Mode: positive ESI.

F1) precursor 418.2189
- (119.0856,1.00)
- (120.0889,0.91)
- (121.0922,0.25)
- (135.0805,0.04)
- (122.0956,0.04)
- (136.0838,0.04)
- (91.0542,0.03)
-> Unknown. Eluted at 268 s.

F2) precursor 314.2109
- (314.2110,1.00) [C20H28NO2+ precursor]
- (165.1149,0.16) [C10H15NO+•]
- (164.1072,0.11) [C10H14NO+]
- (271.1565,0.04) [C17H21NO2+•]
- (150.0914,0.02) [C9H12NO+]
- (299.1856,0.01)
- (122.0602,0.01) [C7H8NO+]
- (272.1645,0.01)
-> Best ion formula, uncertain: C20H28NO2+. Eluted at 276 s.
Candidates for C20H27NO2 [M+H]+, with the chance of each: Cc1cc(O)c(C(C)C)cc1Nc1cc(C(C)C)c(O)cc1C (in silico), p=14%; none of these, p=86%

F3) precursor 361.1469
- (277.0529,1.00) [C14H13O4S+ (C6H12 lost)]
- (319.0999,0.71) [C17H19O4S+ (C3H6 lost)]
- (197.0633,0.41) [C10H13O2S+]
- (166.0991,0.40) [C10H14O2+•]
- (165.0913,0.32) [C10H13O2+]
- (259.0427,0.27) [C14H11O3S+]
- (318.0926,0.17) [C17H18O4S+•]
- (276.0450,0.15) [C14H12O4S+•]
- (163.0757,0.14) [C10H11O2+]
- (151.0755,0.13) [C9H11O2+]
-> Formula only (level 4): ion C20H25O4S+; adduct uncertain. Eluted at 289 s.

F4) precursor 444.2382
- (119.0857,1.00) [C9H11+]
- (143.0704,0.77) [C7H11O3+]
- (191.1068,0.66) [C12H15O2+]
- (135.0805,0.54) [C9H11O+]
- (173.0963,0.27) [C12H13O+]
- (277.1435,0.12) [C16H21O4+]
- (107.0857,0.09) [C8H11+]
- (133.0650,0.06) [C9H9O+]
- (87.0441,0.04) [C4H7O2+]
- (399.2186,0.02)
-> The ion is C25H34NO6+. Eluted at 291 s.

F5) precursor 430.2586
- (133.0649,1.00) [C9H9O+]
- (251.1276,0.20) [C14H19O4+]
- (119.0857,0.11) [C9H11+]
- (216.1237,0.11) [C10H18NO4+]
- (89.0597,0.09)
- (133.0859,0.04)
- (121.0649,0.04)
- (123.1167,0.03)
-> Best ion formula, uncertain: C25H36NO5+. Eluted at 309 s.

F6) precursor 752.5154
- (89.0598,1.00) [C4H9O2+]
- (133.0860,0.68) [C6H13O3+]
- (102.0914,0.37)
- (277.2159,0.37) [C18H29O2+]
- (87.0442,0.27) [C4H7O2+]
- (233.1902,0.26) [C16H25O+]
- (121.0649,0.19) [C8H9O+]
- (177.1125,0.18) [C8H17O4+]
- (147.0804,0.13) [C10H11O+]
- (369.3555,0.11)
-> The ion is C38H74NO13+. Eluted at 312 s.

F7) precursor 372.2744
- (148.0605,1.00) [C5H10NO4+]
- (130.0500,0.99) [C5H8NO3+]
- (84.0445,0.40) [C4H6NO+]
- (102.0550,0.27) [C4H8NO2+]
- (95.0856,0.08) [C7H11+]
- (81.0702,0.06) [C6H9+]
- (109.1012,0.05) [C8H13+]
- (159.1163,0.03)
- (97.1013,0.03)
- (83.0856,0.02)
-> C20H38NO5+; most likely C20H37NO5 as [M+H]+. No structure assigned. Eluted at 316 s.
Candidates for C20H37NO5 [M+H]+, with the chance of each: 2-(pentadecanoylamino)pentanedioic acid, CCCCCCCCCCCCCCC(=O)NC(CCC(=O)O)C(=O)O (in silico), p=10%; none of these, p=90%

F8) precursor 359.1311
- (359.1314,1.00) [C20H23O4S+ precursor]
- (331.0995,0.15) [C18H19O4S+ (C2H4 lost)]
- (344.1078,0.10) [C19H20O4S+•]
- (83.0129,0.06) [C4H3O2+]
- (331.1366,0.06) [C19H23O3S+ (CO lost)]
- (316.0760,0.06) [C17H16O4S+•]
- (318.0920,0.05) [C17H18O4S+•]
- (341.1208,0.05) [C20H21O3S+ (H2O lost)]
- (316.1130,0.05) [C18H20O3S+•]
- (193.0320,0.05) [C10H9O2S+]
-> Level 4: C20H23O4S+. Eluted at 317 s.

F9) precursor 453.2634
- (435.2531,1.00) [C28H35O4+ (H2O lost)]
- (393.2061,0.45) [C25H29O4+ (C3H8O lost)]
- (365.2115,0.41) [C24H29O3+ (C4H8O2 lost)]
- (417.2428,0.34) [C28H33O3+ (2 H2O lost)]
- (347.2008,0.26) [C24H27O2+]
- (305.1530,0.16) [C21H21O2+]
- (231.1380,0.14) [C15H19O2+]
- (323.1641,0.14) [C21H23O3+]
- (203.1068,0.13) [C13H15O2+]
- (351.1592,0.11) [C22H23O4+]
-> The ion is C28H37O5+. Eluted at 328 s.

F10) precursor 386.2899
- (148.0605,1.00) [C5H10NO4+]
- (130.0500,0.95) [C5H8NO3+]
- (119.0856,0.42)
- (84.0446,0.39) [C4H6NO+]
- (102.0550,0.28) [C4H8NO2+]
- (135.0805,0.06)
- (95.0856,0.06) [C7H11+]
- (345.2381,0.05)
- (81.0701,0.04) [C6H9+]
- (109.1013,0.03) [C8H13+]
-> Level 2: C21H39NO5 | [M+H]+ | C(CCCCCCCCCCCC)CCC(=O)NC(CCC(=O)O)C(=O)O Chain, branch and double-bond positions are not determined. Eluted at 337 s.

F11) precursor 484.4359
- (484.4364,1.00) [C29H58NO4+ precursor]
- (340.3215,0.85) [C21H42NO2+]
- (283.2632,0.46) [C18H35O2+]
- (102.0914,0.18) [C5H12NO+]
- (123.1170,0.08) [C9H15+]
- (300.2892,0.08) [C18H38NO2+]
- (129.0910,0.06) [C7H13O2+]
- (85.0649,0.06) [C5H9O+]
- (84.0809,0.03)
- (81.0701,0.03)
-> The ion is C29H58NO4+. Eluted at 345 s.

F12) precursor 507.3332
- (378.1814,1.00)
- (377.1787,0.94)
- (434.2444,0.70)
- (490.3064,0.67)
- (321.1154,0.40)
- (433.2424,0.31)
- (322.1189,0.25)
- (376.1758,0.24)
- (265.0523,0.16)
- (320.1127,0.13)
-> No confident match or formula. Eluted at 368 s.

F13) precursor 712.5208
- (281.2474,1.00) [C18H33O2+]
- (89.0598,0.18) [C4H9O2+]
- (133.0863,0.11) [C6H13O3+]
- (199.1691,0.03)
-> C36H74NO12+; most likely C36H70O12 as [M+NH4]+. No structure assigned. Eluted at 370 s.
Candidates for C36H70O12 [M+NH4]+, with the chance of each: CCCCCCC(O)CC=CCCCCCCCC(=O)OCCOCCOCCOCCOCCOCCOCCOCCOCCO (in silico), p=7%; CCCCCCC=CCCCCCCCC(=O)OCCOCCOCCOCCOCCOCCOCCOCCOCCOCCO (in silico), p=3%; none of these, p=90%

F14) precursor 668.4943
- (281.2473,1.00) [C18H33O2+]
- (119.0855,0.14) [C9H11+]
- (89.0598,0.13) [C4H9O2+]
- (133.0860,0.08) [C6H13O3+]
- (83.0857,0.02)
-> C34H70NO11+; most likely C34H66O11 as [M+NH4]+. No structure assigned. Eluted at 370 s.

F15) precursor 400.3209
- (121.0648,1.00) [C8H9O+]
- (138.0915,0.29) [C8H12NO+]
- (311.2951,0.23) [C20H39O2+ (C6H3N lost)]
- (400.3214,0.16) [C26H42NO2+ precursor]
- (95.0857,0.10) [C7H11+]
- (81.0700,0.08) [C6H9+]
- (359.2401,0.05)
- (109.1014,0.04)
- (83.0858,0.03)
- (93.0699,0.03)
-> C26H42NO2+; most likely C26H41NO2 as [M+H]+. No structure assigned. Eluted at 372 s.

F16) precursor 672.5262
- (89.0598,1.00) [C4H9O2+]
- (133.0860,0.81) [C6H13O3+]
- (177.1124,0.26) [C8H17O4+]
- (459.2806,0.18) [C20H43O11+]
- (87.0444,0.07) [C4H7O2+]
- (131.0702,0.04)
- (221.1392,0.03)
- (327.2012,0.03)
- (107.0704,0.03)
- (283.1753,0.02)
-> C34H74NO11+; most likely C34H70O11 as [M+NH4]+. No structure assigned. Eluted at 374 s.
Candidates for C34H70O11 [M+NH4]+, with the chance of each: CCCCCCCCCCCCCCOCCOCCOCCOCCOCCOCCOCCOCCOCCOCCO, p=28%; CCCCCCCCCCCCC(C)OCCOCCOCCOCCOCCOCCOCCOCCOCCOCCO (in silico), p=5%; none of these, p=67%

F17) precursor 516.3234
- (363.1722,1.00) [C20H28O4P+]
- (307.1091,0.65) [C16H20O4P+]
- (251.0466,0.59) [C12H12O4P+]
- (375.1724,0.49) [C21H28O4P+]
- (419.2344,0.34) [C24H36O4P+ (C6H11N lost)]
- (319.1091,0.21) [C17H20O4P+]
- (350.7599,0.20)
- (431.2344,0.20) [C25H36O4P+ (C5H11N lost)]
- (487.2980,0.14) [C29H44O4P+ (CH3N lost)]
- (263.0466,0.11) [C13H12O4P+]
-> The ion is C30H47NO4P+. Another ion of the same compound would help confirm this. Eluted at 377 s.

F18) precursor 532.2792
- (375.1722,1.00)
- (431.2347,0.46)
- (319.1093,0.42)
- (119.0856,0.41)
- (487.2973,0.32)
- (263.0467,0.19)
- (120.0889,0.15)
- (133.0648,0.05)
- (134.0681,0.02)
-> Unknown. Eluted at 389 s.

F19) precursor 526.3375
- (137.0598,1.00) [C8H9O2+]
- (83.0857,0.58) [C6H11+]
- (323.1853,0.47) [C18H27O5+]
- (127.0755,0.32) [C7H11O2+]
- (87.0442,0.24) [C4H7O2+]
- (169.1225,0.20) [C10H17O2+]
- (155.0704,0.17) [C8H11O3+]
- (109.0648,0.15) [C7H9O+]
- (81.0701,0.14) [C6H9+]
- (237.1485,0.06) [C14H21O3+]
-> The ion is C28H48NO8+. Eluted at 395 s.

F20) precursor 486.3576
- (117.0699,1.00) [C9H9+]
- (91.0543,0.73) [C7H7+]
- (161.0962,0.69) [C11H13O+]
- (163.1118,0.59) [C11H15O+]
- (133.1012,0.50) [C10H13+]
- (119.0857,0.48) [C9H11+]
- (147.0804,0.45) [C10H11O+]
- (93.0699,0.43) [C7H9+]
- (105.0700,0.41) [C8H9+]
- (131.0856,0.41) [C10H11+]
-> Best ion formula, uncertain: C30H48NO4+. Eluted at 408 s.

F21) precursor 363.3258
- (121.1012,1.00) [C9H13+]
- (289.2887,0.60) [C21H37+ (C3H6O2 lost)]
- (109.1013,0.52) [C8H13+]
- (95.0856,0.50) [C7H11+]
- (363.3263,0.40) [C24H43O2+ precursor]
- (135.1168,0.38) [C10H15+]
- (107.0855,0.37) [C8H11+]
- (81.0701,0.27) [C6H9+]
- (123.1169,0.24) [C9H15+]
- (97.1013,0.23) [C7H13+]
-> The ion is C24H43O2+. Eluted at 426 s.

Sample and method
Organism: Homo sapiens
Mass spectrometer: Q Exactive
Material: tooth powder
Method: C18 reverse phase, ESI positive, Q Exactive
Extract: methanol-water (1:1)
Clinical group: no disease reported
Project: phase2 1000 teeth
